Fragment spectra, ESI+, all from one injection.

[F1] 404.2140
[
    69.0699=49 "C5H9+"
    70.0651=999 "C4H8N+"
    72.0808=62 "C4H10N+"
    74.0600=62 "C3H8NO+"
    84.0442=37
    84.0808=40 "C5H10N+"
    86.0964=614 "C5H12N+"
    88.0393=173 "C3H6NO2+"
    98.0233=40 "C4H4NO2+"
    113.0709=558 "C5H9N2O+"
    114.0548=54 "C5H8NO2+"
    115.0865=205 "C5H11N2O+"
    116.0706=41 "C5H10NO2+"
    132.1019=256 "C6H14NO2+"
    133.0610=39
    165.0661=78 "C8H9N2O2+"
    168.0767=87 "C7H10N3O2+"
    183.0765=67 "C8H11N2O3+"
    210.0871=53 "C9H12N3O3+"
    212.1034=66 "C9H14N3O3+"
    215.1390=45 "C10H19N2O3+"
    228.0976=207 "C9H14N3O4+"
    230.1133=79 "C9H16N3O4+"
    255.1078=80 "C10H15N4O4+"
    256.0922=411 "C10H14N3O5+"
    273.1190=171 "C10H17N4O5+"
    369.1760=50 "C16H25N4O6+ (H2O + NH3 lost)"
    387.1876=168 "C16H27N4O7+ (NH3 lost)"
]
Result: C16H30N5O7+; most likely C16H29N5O7 as [M+H]+. No structure assigned. Likely class: Carboxylic acids and derivatives. Estimated probability 1.00. RT = 3.0 min

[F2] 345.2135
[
    55.0544=21
    70.0651=92 "C4H8N+"
    72.0808=275 "C4H10N+"
    73.0840=24
    84.0443=29
    84.0809=36
    86.0964=999 "C5H12N+"
    90.0550=36
    110.0713=30
    115.0863=23
    118.0863=86 "C5H12NO2+"
    119.0894=25
    129.1024=67 "C6H13N2O+"
    143.1172=32
    157.1335=534 "C8H17N2O+"
    161.0920=431 "C6H13N2O3+"
    171.1126=58 "C8H15N2O2+"
    175.1078=59 "C7H15N2O3+"
    185.1284=414 "C9H17N2O2+"
    211.1441=22
    256.1653=112 "C12H22N3O3+ (C3H7NO2 lost)"
    345.2119=30 "C15H29N4O5+ precursor"
]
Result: C15H29N4O5+; most likely C15H28N4O5 as [M+H]+. No structure assigned. Likely class: Polypeptides. Estimated probability 0.99. RT = 3.2 min.
Chance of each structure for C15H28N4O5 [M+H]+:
- CC(C)CC(N)C(=O)NC(C)C(=O)NC(C)C(=O)NC(C)C(=O)O: 9%
- CCC(C)C(NC(=O)C(C)N)C(=O)NC(C)C(=O)NC(C)C(=O)O (in silico): 6%
- CC(C)CC(NC(=O)C(C)N)C(=O)NC(C)C(=O)NC(C)C(=O)O (in silico): 6%
- not listed: 79%

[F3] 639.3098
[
    70.0652=999 "C4H8N+"
    74.0599=92 "C3H8NO+"
    84.0443=61 "C4H6NO+"
    86.0965=129 "C5H12N+"
    93.0448=46 "C5H5N2+"
    95.0606=56 "C5H7N2+"
    110.0713=538 "C5H8N3+"
    122.0713=253 "C6H8N3+"
    129.1023=60 "C6H13N2O+"
    132.1018=51 "C6H14NO2+"
    134.0710=50 "C7H8N3+"
    150.0664=50 "C7H8N3O+"
    155.1178=35
    167.0932=147 "C7H11N4O+"
    178.0606=172 "C8H8N3O2+"
    185.0919=137 "C8H13N2O3+"
    195.0880=156 "C8H11N4O2+"
    213.0873=169 "C9H13N2O4+"
    217.1077=34
    233.1495=50 "C10H21N2O4+"
    234.1362=53
    235.1185=160
    314.1335=62
    332.1335=64 "C14H22NO8+"
    427.2173=43
    445.2281=271 "C19H33N4O8+"
    621.2982=173 "C27H41N8O9+ (H2O lost)"
    639.3066=448 "C27H43N8O10+ precursor"
]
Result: C27H43N8O10+; most likely C27H42N8O10 as [M+H]+. No structure assigned. Likely class: Polypeptides. Estimated probability 0.97. RT = 3.2 min

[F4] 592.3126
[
    56.0498=72 "C3H6N+"
    60.0446=80 "C2H6NO+"
    69.0698=46 "C5H9+"
    70.0651=47 "C4H8N+"
    84.0808=269 "C5H10N+"
    86.0964=658 "C5H12N+"
    87.0554=107 "C3H7N2O+"
    104.0526=147 "C4H10NS+"
    115.0504=132 "C4H7N2O2+"
    129.0661=84 "C5H9N2O2+"
    129.1022=160 "C6H13N2O+"
    130.0862=117 "C6H12NO2+"
    136.0617=58 "C5H6N5+"
    139.0503=44 "C6H7N2O2+"
    147.1126=161 "C6H15N2O2+"
    157.0607=109 "C6H9N2O3+"
    169.1337=37 "C9H17N2O+"
    173.1288=49 "C8H17N2O2+"
    174.0874=167 "C6H12N3O3+"
    180.1126=44 "C9H14N3O+"
    184.0714=86 "C7H10N3O3+"
    202.0823=173 "C7H12N3O4+"
    238.1186=41 "C11H16N3O3+"
    278.1531=139
    297.1558=69 "C13H21N4O4+"
    315.1662=130 "C13H23N4O5+"
    575.2827=48
    592.3114=999 "C24H46N7O8S+ precursor"
]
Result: C24H46N7O8S+; most likely C24H45N7O8S as [M+H]+. No structure assigned. Likely class: Polypeptides. Estimated probability 0.97. RT = 3.0 min.
Chance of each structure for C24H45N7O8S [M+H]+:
- CCC(C)C(NC(=O)C(CO)NC(=O)C(N)CC(N)=O)C(=O)NC(CCSC)C(=O)NC(CCCCN)C(=O)O: 44%
- not listed: 56%

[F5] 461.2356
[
    70.0651=999 "C4H8N+"
    72.0808=200 "C4H10N+"
    84.0444=35
    86.0964=497 "C5H12N+"
    88.0393=140 "C3H6NO2+"
    113.0709=360 "C5H9N2O+"
    114.0550=154 "C5H8NO2+"
    115.0866=397 "C5H11N2O+"
    125.0709=61 "C6H9N2O+"
    127.0866=60 "C6H11N2O+"
    132.1019=150 "C6H14NO2+"
    141.1022=42 "C7H13N2O+"
    166.0858=43 "C9H12NO2+"
    170.0922=69 "C7H12N3O2+"
    172.1078=318 "C7H14N3O2+"
    187.1084=39
    198.0872=210 "C8H12N3O3+"
    201.1232=111 "C9H17N2O3+"
    212.0919=36
    215.1139=233 "C8H15N4O3+"
    229.1181=51 "C10H17N2O4+"
    231.1704=134 "C11H23N2O3+"
    247.1284=332 "C10H19N2O5+"
    313.1138=279 "C12H17N4O6+"
    330.1400=108 "C12H20N5O6+"
    398.2030=39
    426.1974=61 "C18H28N5O7+ (H2O + NH3 lost)"
    444.2080=104 "C18H30N5O8+ (NH3 lost)"
]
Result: C18H33N6O8+; most likely C18H32N6O8 as [M+H]+. No structure assigned. Estimated probability 1.00. RT = 3.1 min

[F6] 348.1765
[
    56.0497=94 "C3H6N+"
    58.0653=79 "C3H8N+"
    60.0445=127 "C2H6NO+"
    70.0287=78 "C3H4NO+"
    70.0652=118 "C4H8N+"
    74.0600=528 "C3H8NO+"
    82.0650=92 "C5H8N+"
    84.0443=300 "C4H6NO+"
    84.0807=102 "C5H10N+"
    86.0964=882 "C5H12N+"
    88.0392=257 "C3H6NO2+"
    100.0756=103 "C5H10NO+"
    102.0547=90 "C4H8NO2+"
    110.0714=154 "C5H8N3+"
    111.0551=67 "C5H7N2O+"
    126.0549=654 "C6H8NO2+"
    129.0657=124 "C5H9N2O2+"
    132.1020=396 "C6H14NO2+"
    144.0655=999 "C6H10NO3+"
    154.0497=104 "C7H8NO3+"
    171.0762=186 "C7H11N2O3+"
    189.0870=786 "C7H13N2O4+"
    199.0712=107 "C8H11N2O4+"
    217.0817=889 "C8H13N2O5+"
    233.1497=66 "C10H21N2O4+"
    243.1337=69 "C11H19N2O4+"
    284.1602=106 "C13H22N3O4+ (CH2O2 + H2O lost)"
    330.1655=141 "C14H24N3O6+ (H2O lost)"
]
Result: C14H26N3O7+; most likely C14H25N3O7 as [M+H]+. No structure assigned. Estimated probability 1.00. RT = 3.1 min.
Chance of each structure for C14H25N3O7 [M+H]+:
- Asp-Thr-Leu, CC(C)CC(NC(=O)C(NC(=O)C(N)CC(=O)O)C(C)O)C(=O)O: 10%
- Asp-Thr-Ile, CCC(C)C(NC(=O)C(NC(=O)C(N)CC(=O)O)C(C)O)C(=O)O: 8%
- not listed: 82%

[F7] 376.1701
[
    56.0497=98 "C3H6N+"
    70.0288=110 "C3H4NO+"
    70.0651=497 "C4H8N+"
    72.0808=65 "C4H10N+"
    84.0444=930 "C4H6NO+"
    84.0807=75 "C5H10N+"
    85.0284=108 "C4H5O2+"
    86.0964=999 "C5H12N+"
    88.0393=529 "C3H6NO2+"
    98.0235=142 "C4H4NO2+"
    102.0549=639 "C4H8NO2+"
    132.1019=369 "C6H14NO2+"
    136.0392=119 "C7H6NO2+"
    136.0757=75 "C8H10NO+"
    139.0506=111 "C6H7N2O2+"
    154.0496=96 "C7H8NO3+"
    157.0608=136 "C6H9N2O3+"
    172.0606=111 "C7H10NO4+"
    180.1020=61 "C10H14NO2+"
    181.0608=445 "C8H9N2O3+"
    185.0556=56 "C7H9N2O4+"
    197.1283=86 "C10H17N2O2+"
    199.0716=197 "C8H11N2O4+"
    213.1230=74 "C10H17N2O3+"
    217.0817=918 "C8H13N2O5+"
    243.1337=86 "C11H19N2O4+"
    245.0766=890 "C9H13N2O6+"
    261.1240=81 "C14H17N2O3+"
]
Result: C15H26N3O8+; most likely C15H25N3O8 as [M+H]+. No structure assigned. Likely class: Polypeptides. Estimated probability 0.98. RT = 3.2 min.
Chance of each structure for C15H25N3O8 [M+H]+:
- Asp-Glu-Leu, CC(C)CC(NC(=O)C(CCC(=O)O)NC(=O)C(N)CC(=O)O)C(=O)O: 10%
- Asp-Glu-Ile, CCC(C)C(NC(=O)C(CCC(=O)O)NC(=O)C(N)CC(=O)O)C(=O)O: 7%
- Glu-Asp-Ile, CCC(C)C(NC(=O)C(CC(=O)O)NC(=O)C(N)CCC(=O)O)C(=O)O: 4%
- not listed: 79%

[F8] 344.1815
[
    70.0651=999 "C4H8N+"
    71.0684=31
    72.0808=30
    84.0443=148 "C4H6NO+"
    86.0963=140 "C5H12N+"
    102.0549=25
    104.0705=172 "C4H10NO2+"
    116.0707=21
    129.1023=23
    183.1493=48 "C10H19N2O+"
    195.0765=22
    211.1441=48 "C11H19N2O2+"
    215.1386=79 "C10H19N2O3+"
    216.1424=36
    231.0973=368 "C9H15N2O5+"
    344.1815=136 "C15H26N3O6+ precursor"
]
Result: C15H26N3O6+; most likely C15H25N3O6 as [M+H]+. No structure assigned. Likely class: Polypeptides. Estimated probability 0.95. RT = 3.1 min.
Chance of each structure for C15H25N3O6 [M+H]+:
- Ile-Asp-Pro, CCC(C)C(N)C(=O)NC(CC(=O)O)C(=O)N1CCCC1C(=O)O: 49%
- Leu-Asp-Pro, CC(C)CC(N)C(=O)NC(CC(=O)O)C(=O)N1CCCC1C(=O)O: 11%
- not listed: 40%

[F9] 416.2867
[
    53.9579=14
    55.0544=31 "C4H7+"
    56.0497=26 "C3H6N+"
    70.0652=311 "C4H8N+"
    72.0808=327 "C4H10N+"
    72.9794=15
    78.0010=17
    84.0441=32 "C4H6NO+"
    84.0808=404 "C5H10N+"
    86.0964=560 "C5H12N+"
    101.1073=23
    110.0712=23
    116.9788=18
    129.0651=20
    129.1022=622 "C6H13N2O+"
    130.0863=188 "C6H12NO2+"
    143.1179=52 "C7H15N2O+"
    147.1128=300 "C6H15N2O2+"
    149.9765=18
    155.0450=18
    157.0969=76 "C7H13N2O2+"
    201.1235=183 "C9H17N2O3+"
    225.1592=28 "C12H21N2O2+"
    255.7863=18
    260.1962=139 "C12H26N3O3+"
    270.1818=27 "C13H24N3O3+"
    416.2862=999 "C19H38N5O5+ precursor"
]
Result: C19H38N5O5+; most likely C19H37N5O5 as [M+H]+. No structure assigned. Likely class: Polypeptides. Estimated probability 0.98. RT = 2.9 min

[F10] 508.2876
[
    70.0652=675 "C4H8N+"
    72.0808=37
    84.0445=59 "C4H6NO+"
    84.0807=49 "C5H10N+"
    86.0964=345 "C5H12N+"
    95.0603=24
    110.0713=999 "C5H8N3+"
    129.1023=50 "C6H13N2O+"
    136.0759=28
    136.0870=45 "C7H10N3+"
    138.0663=40 "C6H8N3O+"
    156.0764=42 "C6H10N3O2+"
    157.1335=82 "C8H17N2O+"
    162.1024=75 "C9H12N3+"
    166.0610=164 "C7H8N3O2+"
    181.1080=36
    185.1287=23
    207.1242=97 "C10H15N4O+"
    209.1034=91 "C9H13N4O2+"
    227.1137=272 "C9H15N4O3+"
    235.1187=310 "C11H15N4O2+"
    237.0976=51 "C10H13N4O3+"
    306.1556=88 "C14H20N5O3+"
    324.1662=696 "C14H22N5O4+"
    419.2409=49 "C20H31N6O4+ (C3H7NO2 lost)"
    508.2899=505 "C23H38N7O6+ precursor"
]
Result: C23H38N7O6+; most likely C23H37N7O6 as [M+H]+. No structure assigned. Estimated probability 0.92. RT = 3.2 min.
Chance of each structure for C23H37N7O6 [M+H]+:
- CC(C)CC(NC(=O)C(C)N)C(=O)N1CCCC1C(=O)NC(Cc1c[nH]cn1)C(=O)NC(C)C(=O)O: 28%
- CCC(C)C(NC(=O)C(C)N)C(=O)N1CCCC1C(=O)NC(Cc1cnc[nH]1)C(=O)NC(C)C(=O)O (in silico): 8%
- not listed: 64%

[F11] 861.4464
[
    70.0651=999 "C4H8N+"
    84.0807=151 "C5H10N+"
    98.0600=58 "C5H8NO+"
    113.0710=24
    115.0865=77 "C5H11N2O+"
    126.0548=41 "C6H8NO2+"
    129.1022=215 "C6H13N2O+"
    141.1021=165 "C7H13N2O+"
    169.0975=77 "C8H13N2O2+"
    195.1131=35
    199.0910=21
    199.1072=97 "C9H15N2O3+"
    226.1187=35
    227.1027=101 "C10H15N2O4+"
    244.1300=28
    266.1493=23
    310.1761=26
    341.1811=44
    509.2719=46
    680.3691=28
    818.4391=70 "C38H60N9O11+ (HNCO lost)"
    844.4192=29
    861.4467=301 "C39H61N10O12+ precursor"
]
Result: C39H61N10O12+; most likely C39H60N10O12 as [M+H]+. No structure assigned. Estimated probability 0.96. RT = 3.0 min

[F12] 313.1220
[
    56.0497=672 "C3H6N+"
    70.0652=58 "C4H8N+"
    74.0600=719 "C3H8NO+"
    84.0445=125 "C4H6NO+"
    84.0808=37
    86.0964=37
    91.0542=805 "C7H7+"
    110.0713=56
    120.0808=240 "C8H10N+"
    130.0654=99 "C9H8N+"
    132.0807=37
    147.0916=66 "C9H11N2+"
    156.0809=107 "C11H10N+"
    158.0591=29
    158.0963=76 "C11H12N+"
    166.0861=51 "C9H12NO2+"
    175.0865=584 "C10H11N2O+"
    184.0758=100 "C12H10NO+"
    186.0912=167 "C12H12NO+"
    203.1177=273 "C12H15N2O+"
    221.0920=213 "C11H13N2O3+ (C3H8OS lost)"
    231.1119=116 "C13H15N2O2+ (CH6O2S lost)"
    232.0979=36
    249.1230=999 "C13H17N2O3+ (CH4OS lost)"
    267.1156=147 "C13H19N2O2S+ (CH2O2 lost)"
    295.1105=63 "C14H19N2O3S+ (H2O lost)"
    296.0941=93 "C14H18NO4S+ (NH3 lost)"
    313.1212=392 "C14H21N2O4S+ precursor"
]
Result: C14H21N2O4S+; most likely C14H20N2O4S as [M+H]+. No structure assigned. Likely class: Carboxylic acids and derivatives. Estimated probability 0.99. RT = 3.1 min.
Chance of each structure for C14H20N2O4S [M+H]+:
- CS(=O)CCC(N)C(=O)NC(Cc1ccccc1)C(=O)O (in silico): 22%
- not listed: 78%

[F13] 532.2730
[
    70.0651=999 "C4H8N+"
    72.0808=71 "C4H10N+"
    84.0443=196 "C4H6NO+"
    84.0807=104 "C5H10N+"
    86.0964=342 "C5H12N+"
    88.0392=87 "C3H6NO2+"
    101.0709=140 "C4H9N2O+"
    102.0550=78 "C4H8NO2+"
    110.0712=69 "C5H8N3+"
    113.0708=314 "C5H9N2O+"
    114.0552=97 "C5H8NO2+"
    115.0866=340 "C5H11N2O+"
    129.0658=116 "C5H9N2O2+"
    129.1022=73 "C6H13N2O+"
    132.1019=90 "C6H14NO2+"
    136.0758=161 "C8H10NO+"
    158.0921=68 "C6H12N3O2+"
    172.1077=63 "C7H14N3O2+"
    198.0872=62 "C8H12N3O3+"
    201.1235=70 "C9H17N2O3+"
    224.1022=74 "C10H14N3O3+"
    247.1272=90
    256.0917=54
    286.1509=157 "C11H20N5O4+"
    384.1497=174
    401.1782=115 "C15H25N6O7+"
    515.2460=177 "C21H35N6O9+ (NH3 lost)"
    532.2727=95 "C21H38N7O9+ precursor"
]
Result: Formula only (level 4): C21H37N7O9, [M+H]+. RT = 3.2 min

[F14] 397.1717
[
    60.0446=999 "C2H6NO+"
    70.0289=37
    70.0651=350 "C4H8N+"
    84.0808=211 "C5H10N+"
    89.0709=41 "C3H9N2O+"
    98.0603=39
    99.0553=90 "C4H7N2O+"
    116.0705=162 "C5H10NO2+"
    117.0658=281 "C4H9N2O2+"
    120.0807=954 "C8H10N+"
    129.1022=293 "C6H13N2O+"
    132.0810=50 "C9H10N+"
    144.0805=58 "C10H10N+"
    145.0607=452 "C5H9N2O3+"
    166.0862=509 "C9H12NO2+"
    172.0751=52 "C11H10NO+"
    186.0875=54 "C7H12N3O3+"
    187.0716=42 "C7H11N2O4+"
    204.0976=74 "C7H14N3O4+"
    207.1125=123 "C11H15N2O2+"
    214.0821=38
    226.1545=49 "C11H20N3O2+"
    232.0927=269 "C8H14N3O5+"
    235.1074=422 "C12H15N2O3+"
    246.1239=40
    253.1183=380 "C12H17N2O4+"
    292.1289=76 "C14H18N3O4+"
    379.1610=121 "C17H23N4O6+ (H2O lost)"
]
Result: C17H25N4O7+; most likely C17H24N4O7 as [M+H]+. No structure assigned. Likely class: Polypeptides. Estimated probability 1.00. RT = 3.0 min.
Chance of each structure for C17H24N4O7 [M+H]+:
- NC(CO)C(=O)NCC(=O)NC(CO)C(=O)NC(Cc1ccccc1)C(=O)O (in silico): 19%
- NCC(=O)NC(CO)C(=O)NC(CO)C(=O)NC(Cc1ccccc1)C(=O)O: 9%
- not listed: 72%

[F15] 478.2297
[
    70.0651=694 "C4H8N+"
    84.0443=63 "C4H6NO+"
    84.0807=34
    86.0964=37
    101.0710=25
    103.0542=21
    110.0713=21
    120.0808=999 "C8H10N+"
    129.1023=23
    131.0491=27
    165.1023=204 "C9H13N2O+"
    186.0910=31
    203.1025=579 "C8H15N2O4+"
    230.1131=29
    242.0810=33
    259.1078=48 "C14H15N2O3+"
    276.1342=194 "C14H18N3O3+"
]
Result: C22H32N5O7+; most likely C22H31N5O7 as [M+H]+. No structure assigned. Likely class: Polypeptides. Estimated probability 0.95. RT = 3.1 min.
Chance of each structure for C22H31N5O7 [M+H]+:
- NC(=O)CCC(NC(=O)C(N)Cc1ccccc1)C(=O)N1CCCC1C(=O)NC(CO)C(=O)O (in silico): 21%
- not listed: 79%

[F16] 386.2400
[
    70.0651=999 "C4H8N+"
    84.0442=22
    84.0807=28
    86.0964=139 "C5H12N+"
    110.0712=41 "C5H8N3+"
    113.0710=32
    115.0864=56 "C5H11N2O+"
    116.0706=48 "C5H10NO2+"
    133.0968=25
    136.0758=20
    159.0762=71 "C6H11N2O3+"
    176.1029=45 "C6H14N3O3+"
    183.1494=36
    211.1438=44 "C11H19N2O2+"
    212.1389=51 "C10H18N3O2+"
    230.1493=45 "C10H20N3O3+"
    256.1288=312 "C11H18N3O4+"
    273.1551=232 "C11H21N4O4+"
    325.2224=49 "C16H29N4O3+ (CH3NO2 lost)"
    343.2327=21
    369.2119=74 "C17H29N4O5+ (NH3 lost)"
    386.2402=225 "C17H32N5O5+ precursor"
]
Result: C17H32N5O5+; most likely C17H31N5O5 as [M+H]+. No structure assigned. Likely class: Polypeptides. Estimated probability 1.00. RT = 2.9 min.
Chance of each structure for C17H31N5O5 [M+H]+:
- CCC(C)C(N)C(=O)N1CCCC1C(=O)NC(CCCNC(N)=O)C(=O)O (in silico): 22%
- not listed: 78%

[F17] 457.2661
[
    70.0651=347 "C4H8N+"
    72.0808=71 "C4H10N+"
    84.0445=61 "C4H6NO+"
    84.0807=38
    86.0964=557 "C5H12N+"
    110.0710=29
    116.0705=999 "C5H10NO2+"
    118.0862=28
    129.1022=28
    183.1131=40 "C9H15N2O2+"
    229.1212=75
    229.1544=870 "C11H21N2O3+"
]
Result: The ion is C21H37N4O7+. Estimated probability 1.00. RT = 3.2 min

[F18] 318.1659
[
    70.0651=106 "C4H8N+"
    72.0807=72 "C4H10N+"
    84.0444=221 "C4H6NO+"
    86.0964=999 "C5H12N+"
    88.0393=196 "C3H6NO2+"
    96.0444=61 "C5H6NO+"
    98.0236=58 "C4H4NO2+"
    99.0552=149 "C4H7N2O+"
    110.0711=39
    114.0551=98 "C5H8NO2+"
    120.0809=107 "C8H10N+"
    124.0395=73 "C6H6NO2+"
    130.0499=58 "C5H8NO3+"
    132.1019=554 "C6H14NO2+"
    141.0659=171 "C6H9N2O2+"
    142.0501=37
    143.1179=143 "C7H15N2O+"
    159.0764=769 "C6H11N2O3+"
    166.0860=52 "C9H12NO2+"
    169.0604=50 "C7H9N2O3+"
    173.1282=90 "C8H17N2O2+"
    187.0713=555 "C7H11N2O4+"
    189.1231=213 "C8H17N2O3+"
    201.1226=39
    203.1393=55 "C9H19N2O3+"
    215.1382=38
    254.1500=67 "C12H20N3O3+ (CH2O2 + H2O lost)"
    318.1655=46 "C13H24N3O6+ precursor"
]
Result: C13H24N3O6+; most likely C13H23N3O6 as [M+H]+. No structure assigned. Likely class: Carboxylic acids and derivatives. Estimated probability 0.96. RT = 3.1 min.
Chance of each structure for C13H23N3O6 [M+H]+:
- Glu-Gly-Leu, CC(C)CC(NC(=O)CNC(=O)C(N)CCC(=O)O)C(=O)O: 16%
- Glu-Gly-Ile, CCC(C)C(NC(=O)CNC(=O)C(N)CCC(=O)O)C(=O)O: 8%
- not listed: 76%

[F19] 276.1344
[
    85.0284=44 "C4H5O2+"
    88.0392=96 "C3H6NO2+"
    99.0553=24
    115.0541=31
    117.0575=21
    130.0651=247 "C9H8N+"
    132.0808=569 "C9H10N+"
    142.0653=70 "C10H8N+"
    144.0808=536 "C10H10N+"
    159.0916=999 "C10H11N2+"
    160.0752=40 "C10H10NO+"
    170.0599=227 "C11H8NO+"
    259.1074=725 "C14H15N2O3+ (NH3 lost)"
    276.1338=87 "C14H18N3O3+ precursor"
]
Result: The ion is C14H18N3O3+. Likely class: Carboxylic acids and derivatives. Estimated probability 1.00. Possibly an in-source product of F15. RT = 3.1 min

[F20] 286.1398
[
    55.0545=58 "C4H7+"
    70.0652=81 "C4H8N+"
    72.0808=999 "C4H10N+"
    84.0444=363 "C4H6NO+"
    86.0965=28
    96.0444=46 "C5H6NO+"
    113.0710=36
    118.0862=390 "C5H12NO2+"
    127.0866=20
    129.1022=139 "C6H13N2O+"
    141.0659=71 "C6H9N2O2+"
    169.0608=85 "C7H9N2O3+"
    175.1078=101 "C7H15N2O3+"
    240.1340=78 "C11H18N3O3+ (CH2O2 lost)"
]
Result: C12H20N3O5+; most likely C12H19N3O5 as [M+H]+. No structure assigned. Likely class: Carboxylic acids and derivatives. Estimated probability 0.92. RT = 3.2 min.
Chance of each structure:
- CC(C)C(NC(=O)CNC(=O)C1CCC(=O)N1)C(=O)O as [M+H]+ (in silico): 19%
- Glu-Gly-Val, CC(C)C(NC(=O)CNC(=O)C(N)CCC(=O)O)C(=O)O as [M+H-H2O]+: 5%
- not listed: 76%

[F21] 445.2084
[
    56.0496=30
    70.0289=25
    70.0651=493 "C4H8N+"
    72.0806=60 "C4H10N+"
    74.0602=24
    75.0551=21
    84.0444=68 "C4H6NO+"
    84.0807=159 "C5H10N+"
    86.0963=97 "C5H12N+"
    87.0553=25
    101.0709=37
    102.0546=24
    110.0712=60 "C5H8N3+"
    116.0706=24
    120.0808=999 "C8H10N+"
    129.1020=100 "C6H13N2O+"
    132.1016=32
    166.0863=517 "C9H12NO2+"
    177.1022=234 "C10H13N2O+"
    215.1210=23
    215.1386=134 "C10H19N2O3+"
    217.1180=68 "C9H17N2O4+"
    223.1074=714 "C11H15N2O3+"
    229.1547=30
    339.9502=22
    380.7019=25
]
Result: The ion is C22H29N4O6+. Likely class: Carboxylic acids and derivatives. Estimated probability 1.00. RT = 3.0 min

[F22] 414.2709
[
    70.0651=999 "C4H8N+"
    84.0807=709 "C5H10N+"
    86.0962=44 "C5H12N+"
    101.1070=22
    111.0917=25
    116.0705=61 "C5H10NO2+"
    126.0912=157 "C7H12NO+"
    127.0864=57 "C6H11N2O+"
    129.1021=136 "C6H13N2O+"
    155.0814=104 "C7H11N2O2+"
    165.1378=20
    173.0919=21
    187.1077=45 "C8H15N2O3+"
    209.1287=26
    226.1551=61 "C11H20N3O2+"
    228.1335=72 "C10H18N3O3+"
    286.1760=150 "C13H24N3O4+"
    299.1709=69 "C13H23N4O4+"
    396.2597=57 "C19H34N5O4+ (H2O lost)"
    414.2703=621 "C19H36N5O5+ precursor"
]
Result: C19H36N5O5+; most likely C19H35N5O5 as [M+H]+. No structure assigned. Estimated probability 0.85. RT = 2.9 min

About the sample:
Source: Homo sapiens
Acquired on: Q Exactive
Sample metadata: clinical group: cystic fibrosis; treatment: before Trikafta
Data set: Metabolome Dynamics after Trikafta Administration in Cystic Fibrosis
